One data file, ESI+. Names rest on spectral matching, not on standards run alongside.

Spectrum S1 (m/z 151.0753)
m=123.0802;h=100 (C8H11O+)
m=106.0370;h=55
m=105.0698;h=37 (C8H9+)
m=105.0336;h=28 (C7H5O+)
m=95.0855;h=12 (C7H11+)
m=151.0759;h=8 (precursor)
m=133.0346;h=6
m=53.0337;h=6
What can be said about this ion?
Composition C9H11O2+; not identified further. Estimated probability 0.98. Eluted at 3.4 min.
Candidates for C9H10O2 [M+H]+, with the chance of each: 3-oxotricyclo[3.3.0.02,8]octane-1-carbaldehyde, O=CC12C3CCC1C2C(=O)C3, p=0.09; 3-(3-methyl-2-oxocyclopent-3-en-1-ylidene)propanal, CC1=CCC(=CCC=O)C1=O, p=0.05; 5-ethenyl-4-[(Z)-prop-1-enyl]furan-3-one, C=CC1=C(C=CC)C(=O)CO1, p=0.04; not listed, p=0.82

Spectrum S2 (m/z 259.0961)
m=149.0596;h=100 (C9H9O2+)
m=121.0647;h=57 (C8H9O+)
m=165.0546;h=18 (C9H9O3+)
m=137.0597;h=14 (C8H9O2+)
m=259.0963;h=7 (precursor)
m=213.0905;h=6 (C14H13O2+)
m=150.0628;h=6
m=119.0488;h=4 (C8H7O+)
m=241.0856;h=3
m=122.0680;h=2
What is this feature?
Composition C15H15O4+; not identified further. Estimated probability 1.00. Eluted at 3.6 min.

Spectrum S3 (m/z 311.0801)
m=311.0800;h=100 (precursor)
m=156.0767;h=86 (C6H10N3O2+)
m=156.0113;h=69 (C6H6NO2S+)
m=108.0443;h=40 (C6H6NO+)
m=245.1030;h=17 (C12H13N4O2+)
m=218.0229;h=12 (C6H8N3O4S+)
m=68.0498;h=6
m=92.0493;h=6 (C6H6N+)
m=155.0689;h=5
m=230.0795;h=3
m=173.0584;h=3
m=154.0610;h=3 (C6H8N3O2+)
m=157.0807;h=3
m=127.0502;h=3 (C5H7N2O2+)
m=236.0332;h=3
m=110.0601;h=2 (C6H8NO+)
m=157.0158;h=2
Best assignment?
C12H14N4O4S, seen as [M+H]+. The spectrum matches Sulfadimethoxine, c1cc(N)ccc1S(=O)(=O)Nc1cc(OC)nc(OC)n1 (MSI level 2). Could also be Sulfadoxine (COc1ncnc(NS(=O)(=O)c2ccc(N)cc2)c1OC). Class: Benzene and substituted derivatives. Eluted at 3.6 min.

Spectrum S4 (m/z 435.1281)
m=149.0595;h=100 (C9H9O2+)
m=259.0965;h=56 (C15H15O4+)
m=121.0645;h=30 (C8H9O+)
m=165.0547;h=25 (C9H9O3+)
m=260.0980;h=5
m=160.9994;h=4
m=93.8658;h=4
m=92.0892;h=4
What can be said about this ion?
C21H23O10+; most likely C21H22O10 as [M+H]+. No structure assigned. Estimated probability 0.95. Eluted at 3.6 min.
Candidates for C21H22O10 [M+H]+, with the chance of each: CC(C(=O)c1ccc(OC2OC(C(=O)O)C(O)C(O)C2O)cc1O)c1ccc(O)cc1, p=0.23; not listed, p=0.77

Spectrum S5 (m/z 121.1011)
m=93.0698;h=100 (C7H9+)
m=121.1010;h=95 (precursor)
m=79.0544;h=53 (C6H7+)
m=105.0697;h=28 (C8H9+)
m=97.0076;h=20
m=91.0539;h=14 (C7H7+)
m=62.9294;h=7
m=67.0546;h=6 (C5H7+)
m=55.0547;h=5 (C4H7+)
m=116.9662;h=5
m=94.0728;h=4
m=103.0539;h=4
m=119.0852;h=4
m=70.9420;h=4
m=94.9319;h=4
m=74.9304;h=3
What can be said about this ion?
Composition C9H13+; not identified further. Estimated probability 1.00. Eluted at 3.7 min.
Candidates for C9H14O [M+H-H2O]+, with the chance of each: cyclonona-2,6-dien-1-ol, OC1C=CCCC=CCC1, p=0.06; nona-3,5,7-trien-2-ol, CC=CC=CC=CC(C)O, p=0.03; not listed, p=0.91

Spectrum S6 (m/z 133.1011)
m=105.0699;h=100 (C8H9+)
m=133.1011;h=86 (precursor)
m=91.0542;h=25 (C7H7+)
m=92.9000;h=8
m=74.9308;h=7
m=83.0239;h=4
m=61.0506;h=3
Which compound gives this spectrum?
Composition C10H13+; not identified further. Estimated probability 1.00. Eluted at 3.8 min.

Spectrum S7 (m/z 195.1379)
m=119.0855;h=100 (C9H11+)
m=113.9636;h=63
m=135.0439;h=50
m=131.9742;h=35
m=177.1273;h=27 (C12H17O+)
m=195.1381;h=26 (precursor)
m=135.1165;h=25 (C10H15+)
m=159.1171;h=24 (C12H15+)
m=97.0647;h=24 (C6H9O+)
m=71.9520;h=23
m=91.0544;h=22 (C7H7+)
m=93.0698;h=22 (C7H9+)
m=133.1010;h=19 (C10H13+)
m=111.0804;h=19 (C7H11O+)
m=58.0655;h=18
m=136.0475;h=13
m=117.0696;h=13 (C9H9+)
m=72.9374;h=12
Best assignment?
Composition C12H19O2+; not identified further. Estimated probability 0.99. Eluted at 4.1 min.

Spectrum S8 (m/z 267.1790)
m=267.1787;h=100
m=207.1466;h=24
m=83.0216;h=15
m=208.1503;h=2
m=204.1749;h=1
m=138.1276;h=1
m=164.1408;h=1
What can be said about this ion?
Not annotated. Eluted at 4.1 min.

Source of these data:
Organism: Mus musculus
Acquired on: Q Exactive
Sample: time: day 64; setting: normal light:dark cycle; treatment: vehicle (borate-buffered saline); method: C18 reverse phase, positive mode, Q Exactive; strain: C57BL/6N; material: blood plasma; latitude and longitude as deposited: 40.10 N, 107.25 W; social defeat: no (home cage control)
Project: ONR Primary - plasma
